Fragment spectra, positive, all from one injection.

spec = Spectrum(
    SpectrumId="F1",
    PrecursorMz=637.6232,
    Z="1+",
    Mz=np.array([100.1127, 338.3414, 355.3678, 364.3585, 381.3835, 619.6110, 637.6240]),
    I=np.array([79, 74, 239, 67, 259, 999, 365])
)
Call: Composition C40H81N2O3+; not identified further. Class: Fatty Acyls. Observed at 10.1 min.
Assigned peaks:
637.6240 precursor
619.6110 C40H79N2O2+ (loss of H2O)
381.3835 C24H49N2O+
364.3585 C24H46NO+
355.3678 C22H47N2O+
338.3414 C22H44NO+
100.1127 C6H14N+

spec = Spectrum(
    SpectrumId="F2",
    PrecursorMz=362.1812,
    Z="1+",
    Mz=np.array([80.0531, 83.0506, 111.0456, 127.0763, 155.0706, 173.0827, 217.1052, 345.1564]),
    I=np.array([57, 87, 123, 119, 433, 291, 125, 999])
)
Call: Composition C16H28NO8+; not identified further. Class: Carboxylic acids and derivatives. Observed at 10.7 min.
Assigned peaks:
345.1564 C16H25O8+ (loss of NH3)
173.0827 C11H11NO+•
155.0706 C8H11O3+
127.0763 C7H11O2+

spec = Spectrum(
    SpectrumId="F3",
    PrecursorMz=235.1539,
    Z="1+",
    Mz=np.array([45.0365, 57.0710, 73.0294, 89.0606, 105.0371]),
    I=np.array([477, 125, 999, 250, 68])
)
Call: C11H23O5+; most likely C11H22O5 as [M+H]+. No structure assigned. Class: Carboxylic acids and derivatives. Observed at 10.6 min.
Assigned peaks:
89.0606 C4H9O2+
73.0294 C3H5O2+
57.0710 C4H9+
Structure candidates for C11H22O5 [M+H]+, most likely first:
2-[2-(2-butoxyethoxy)ethoxy]ethyl formate, CCCCOCCOCCOCCOC=O 29%
something else 71%

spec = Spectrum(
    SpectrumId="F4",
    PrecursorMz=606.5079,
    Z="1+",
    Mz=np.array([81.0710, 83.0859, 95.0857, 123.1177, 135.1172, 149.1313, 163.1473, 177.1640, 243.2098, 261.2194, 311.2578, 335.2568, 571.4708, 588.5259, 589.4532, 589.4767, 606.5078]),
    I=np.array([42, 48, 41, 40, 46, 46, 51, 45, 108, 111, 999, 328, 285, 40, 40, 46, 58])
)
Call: Level 3: DG 16:1_18:3 | C37H64O5 | [M+NH4]+. Observed at 10.7 min.
Assigned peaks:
606.5078 precursor
571.4708 C37H63O4+ (loss of H2O + NH3)
335.2568 C21H35O3+
311.2578 C19H35O3+
243.2098 C18H27+
177.1640 C13H21+
163.1473 C12H19+
135.1172 C10H15+
123.1177 C9H15+
95.0857 C7H11+
83.0859 C6H11+
81.0710 C6H9+

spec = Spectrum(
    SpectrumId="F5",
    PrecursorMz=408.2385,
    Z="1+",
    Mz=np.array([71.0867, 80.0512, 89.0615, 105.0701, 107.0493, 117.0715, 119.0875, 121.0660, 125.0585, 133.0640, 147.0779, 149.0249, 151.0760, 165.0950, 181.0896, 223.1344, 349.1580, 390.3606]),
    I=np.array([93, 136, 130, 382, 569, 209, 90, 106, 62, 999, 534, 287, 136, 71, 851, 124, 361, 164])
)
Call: Composition C22H34NO6+; not identified further. Another ion of the same compound would help confirm this. Observed at 10.0 min.
Assigned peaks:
223.1344 C13H19O3+
181.0896 C13H11N+•
151.0760 C9H11O2+
133.0640 C9H9O+
107.0493 C7H7O+
105.0701 C8H9+
71.0867 C5H11+

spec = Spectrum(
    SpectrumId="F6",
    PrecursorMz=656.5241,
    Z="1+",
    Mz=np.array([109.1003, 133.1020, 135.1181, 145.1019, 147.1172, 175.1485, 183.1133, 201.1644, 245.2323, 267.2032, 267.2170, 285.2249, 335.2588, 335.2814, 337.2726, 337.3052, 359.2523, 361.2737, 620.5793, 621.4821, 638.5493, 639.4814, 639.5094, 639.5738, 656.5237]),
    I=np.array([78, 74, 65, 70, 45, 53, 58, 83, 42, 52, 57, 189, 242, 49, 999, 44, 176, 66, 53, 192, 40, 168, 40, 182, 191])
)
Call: Tentative composition C41H70NO5+. Observed at 10.5 min.
Assigned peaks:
656.5237 precursor
361.2737 C23H37O3+
337.2726 C21H37O3+
335.2814 C18H39O5+
335.2588 C21H35O3+
201.1644 C15H21+
175.1485 C13H19+
147.1172 C11H15+
145.1019 C11H13+
135.1181 C10H15+
133.1020 C10H13+
109.1003 C8H13+

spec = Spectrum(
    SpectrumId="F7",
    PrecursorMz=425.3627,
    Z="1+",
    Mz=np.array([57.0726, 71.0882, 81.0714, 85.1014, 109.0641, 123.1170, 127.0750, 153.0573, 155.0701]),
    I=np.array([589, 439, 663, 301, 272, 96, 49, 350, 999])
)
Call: Level 2: DINCH | C26H48O4 | [M+H]+ | CC(C)CCCCCCOC(=O)C1CCCCC1C(=O)OCCCCCCC(C)C. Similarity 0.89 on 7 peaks. Observed at 10.0 min.
Assigned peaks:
155.0701 C8H11O3+
127.0750 C7H11O2+
109.0641 C7H9O+
85.1014 C6H13+ (piece *CCCC(C)C)

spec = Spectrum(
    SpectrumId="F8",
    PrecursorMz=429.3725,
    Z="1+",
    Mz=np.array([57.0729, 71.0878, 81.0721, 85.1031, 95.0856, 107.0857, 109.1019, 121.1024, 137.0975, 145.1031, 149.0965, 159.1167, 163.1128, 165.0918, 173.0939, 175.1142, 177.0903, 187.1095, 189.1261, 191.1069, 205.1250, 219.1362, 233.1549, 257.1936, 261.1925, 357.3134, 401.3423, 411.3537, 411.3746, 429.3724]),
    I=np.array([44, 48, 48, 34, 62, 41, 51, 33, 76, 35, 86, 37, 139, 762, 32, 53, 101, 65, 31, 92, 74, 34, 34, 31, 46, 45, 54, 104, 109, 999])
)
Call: Composition C29H49O2+; not identified further. Observed at 10.1 min.
Assigned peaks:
429.3724 precursor
401.3423 C27H45O2+ (loss of C2H4)
357.3134 C25H41O+ (loss of C4H8O)
233.1549 C15H21O2+
191.1069 C12H15O2+
177.0903 C11H13O2+
165.0918 C10H13O2+
163.1128 C11H15O+
159.1167 C12H15+
149.0965 C10H13O+
121.1024 C9H13+
109.1019 C8H13+
107.0857 C8H11+
95.0856 C7H11+

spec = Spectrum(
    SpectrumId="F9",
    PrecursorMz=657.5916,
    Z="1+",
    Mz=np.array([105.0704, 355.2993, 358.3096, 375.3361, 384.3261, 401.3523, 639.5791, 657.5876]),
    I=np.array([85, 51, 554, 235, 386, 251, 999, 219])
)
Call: Tentative composition C42H77N2O3+. Class: Fatty Acyls. Observed at 10.1 min.
Assigned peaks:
657.5876 precursor
639.5791 C42H75N2O2+ (loss of H2O)
401.3523 C26H45N2O+
384.3261 C26H42NO+
375.3361 C24H43N2O+
358.3096 C24H40NO+
355.2993 C25H39O+
105.0704 C8H9+

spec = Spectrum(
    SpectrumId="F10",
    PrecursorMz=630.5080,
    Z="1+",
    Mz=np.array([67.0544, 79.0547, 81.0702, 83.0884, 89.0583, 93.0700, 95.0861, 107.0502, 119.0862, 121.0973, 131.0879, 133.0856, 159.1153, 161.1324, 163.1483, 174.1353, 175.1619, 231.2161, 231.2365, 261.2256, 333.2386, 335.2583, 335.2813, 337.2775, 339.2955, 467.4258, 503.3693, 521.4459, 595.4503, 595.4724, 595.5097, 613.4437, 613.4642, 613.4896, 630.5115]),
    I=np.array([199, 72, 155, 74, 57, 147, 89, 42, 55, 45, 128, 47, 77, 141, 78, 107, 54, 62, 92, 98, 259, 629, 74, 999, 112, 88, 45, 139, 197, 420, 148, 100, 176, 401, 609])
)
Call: Composition C39H68NO5+; not identified further. Observed at 10.4 min.
Assigned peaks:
630.5115 precursor
595.4724 C39H63O4+ (loss of H2O + NH3)
521.4459 C32H59NO4+•
467.4258 C33H55O+
337.2775 C24H35N+•
335.2813 C18H39O5+
335.2583 C21H35O3+
163.1483 C12H19+
161.1324 C12H17+
119.0862 C9H11+
107.0502 C7H7O+
95.0861 C7H11+
93.0700 C7H9+
81.0702 C6H9+
79.0547 C6H7+
67.0544 C5H7+

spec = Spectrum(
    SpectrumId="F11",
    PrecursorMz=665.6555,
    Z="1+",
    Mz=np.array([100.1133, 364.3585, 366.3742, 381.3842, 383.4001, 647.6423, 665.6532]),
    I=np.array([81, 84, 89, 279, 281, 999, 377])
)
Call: Composition C42H85N2O3+; not identified further. Observed at 10.5 min.
Assigned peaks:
665.6532 precursor
647.6423 C42H83N2O2+ (loss of H2O)
383.4001 C24H51N2O+
381.3842 C24H49N2O+
366.3742 C24H48NO+
364.3585 C24H46NO+

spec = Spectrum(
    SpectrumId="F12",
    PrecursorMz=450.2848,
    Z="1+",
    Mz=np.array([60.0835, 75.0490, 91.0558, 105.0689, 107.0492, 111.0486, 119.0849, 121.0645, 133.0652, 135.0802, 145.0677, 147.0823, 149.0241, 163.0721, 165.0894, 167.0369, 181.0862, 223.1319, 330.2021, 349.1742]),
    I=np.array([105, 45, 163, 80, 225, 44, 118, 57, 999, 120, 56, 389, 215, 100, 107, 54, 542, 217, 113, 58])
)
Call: C25H40NO6+; most likely C25H36O6 as [M+NH4]+. No structure assigned. Class: Benzene and substituted derivatives. Observed at 9.9 min.
Assigned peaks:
223.1319 C13H19O3+
181.0862 C10H13O3+
149.0241 C8H5O3+
135.0802 C9H11O+
133.0652 C9H9O+
121.0645 C8H9O+
119.0849 C9H11+
107.0492 C7H7O+
105.0689 C8H9+

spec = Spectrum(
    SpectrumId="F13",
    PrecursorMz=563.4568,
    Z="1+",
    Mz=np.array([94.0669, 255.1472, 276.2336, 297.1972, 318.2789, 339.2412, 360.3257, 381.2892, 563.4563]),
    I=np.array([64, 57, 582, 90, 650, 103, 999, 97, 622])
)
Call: C37H59N2O2+; most likely C37H58N2O2 as [M+H]+. No structure assigned. Observed at 10.6 min.
Assigned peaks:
563.4563 precursor
381.2892 C25H37N2O+
360.3257 C24H42NO+
339.2412 C22H31N2O+
318.2789 C21H36NO+
297.1972 C19H25N2O+
276.2336 C18H30NO+
Structure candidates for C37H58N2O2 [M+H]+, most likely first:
CCCCCCCCCCCC(=O)N(C(=O)Nc1c(C(C)C)cccc1C(C)C)c1c(C(C)C)cccc1C(C)C (in silico) 15%
something else 85%

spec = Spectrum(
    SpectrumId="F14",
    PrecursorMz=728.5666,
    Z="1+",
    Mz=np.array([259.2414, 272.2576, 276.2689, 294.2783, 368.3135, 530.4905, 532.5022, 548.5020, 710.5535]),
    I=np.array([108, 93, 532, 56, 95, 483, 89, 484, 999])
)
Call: C41H78NO9+; most likely C41H77NO9 as [M+H]+. No structure assigned. Observed at 10.7 min.
Assigned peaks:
710.5535 C41H76NO8+ (loss of H2O)
548.5020 C35H66NO3+
294.2783 C19H36NO+
276.2689 C19H34N+
272.2576 C16H34NO2+
259.2414 C19H31+

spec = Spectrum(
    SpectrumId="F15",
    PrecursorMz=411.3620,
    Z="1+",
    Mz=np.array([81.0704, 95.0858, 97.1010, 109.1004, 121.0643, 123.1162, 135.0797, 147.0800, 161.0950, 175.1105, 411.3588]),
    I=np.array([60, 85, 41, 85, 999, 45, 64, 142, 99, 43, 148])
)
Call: Composition C29H47O+; not identified further. Observed at 10.4 min.
Assigned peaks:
411.3588 precursor
147.0800 C10H11O+
135.0797 C9H11O+
123.1162 C9H15+
121.0643 C8H9O+
109.1004 C8H13+
97.1010 C7H13+
95.0858 C7H11+
81.0704 C6H9+
Structure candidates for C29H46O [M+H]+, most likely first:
stigmast-1,4-dien-3-one, CCC(CCC(C)C1CCC2C3CCC4=CC(=O)C=CC4(C)C3CCC12C)C(C)C 40%
5DFB5B8A-B23B-476A-A16D-E3081D5A7195, CCC(CCC(C)C1CCC2C3CCC4=CC=CC(=O)C4(C)C3CCC12C)C(C)C 4%
something else 56%

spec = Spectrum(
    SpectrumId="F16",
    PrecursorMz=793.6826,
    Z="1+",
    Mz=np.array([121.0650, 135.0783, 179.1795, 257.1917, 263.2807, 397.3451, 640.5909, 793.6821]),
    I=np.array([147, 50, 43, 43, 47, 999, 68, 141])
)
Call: Composition C56H89O2+; not identified further. Observed at 10.2 min.
Assigned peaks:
793.6821 precursor
397.3451 C28H45O+
257.1917 C18H25O+
179.1795 C13H23+
121.0650 C8H9O+

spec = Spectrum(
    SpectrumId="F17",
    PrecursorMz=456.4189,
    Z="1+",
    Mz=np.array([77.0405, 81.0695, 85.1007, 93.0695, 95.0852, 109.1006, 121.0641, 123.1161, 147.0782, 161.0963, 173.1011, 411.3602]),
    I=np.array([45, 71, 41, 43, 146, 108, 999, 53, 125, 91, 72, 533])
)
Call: Composition C31H54NO+; not identified further. Observed at 10.4 min.
Assigned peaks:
411.3602 C29H47O+ (loss of C2H7N)
161.0963 C11H13O+
123.1161 C9H15+
121.0641 C8H9O+
109.1006 C8H13+
95.0852 C7H11+
93.0695 C7H9+
85.1007 C6H13+
81.0695 C6H9+

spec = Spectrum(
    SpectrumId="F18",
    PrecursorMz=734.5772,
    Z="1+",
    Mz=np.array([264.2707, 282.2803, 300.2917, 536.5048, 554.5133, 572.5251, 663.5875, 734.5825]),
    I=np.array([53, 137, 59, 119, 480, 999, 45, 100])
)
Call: C40H80NO10+; most likely C40H79NO10 as [M+H]+. No structure assigned. Class: Sphingolipids. Observed at 10.7 min.
Assigned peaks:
734.5825 precursor
572.5251 C34H70NO5+
554.5133 C34H68NO4+
536.5048 C34H66NO3+
300.2917 C18H38NO2+
282.2803 C18H36NO+

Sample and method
Source given for the study: unidentified soil organisms
Instrument: TripleTOF 5600
This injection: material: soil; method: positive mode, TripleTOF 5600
Data set: Nitrogen deposition soil samples
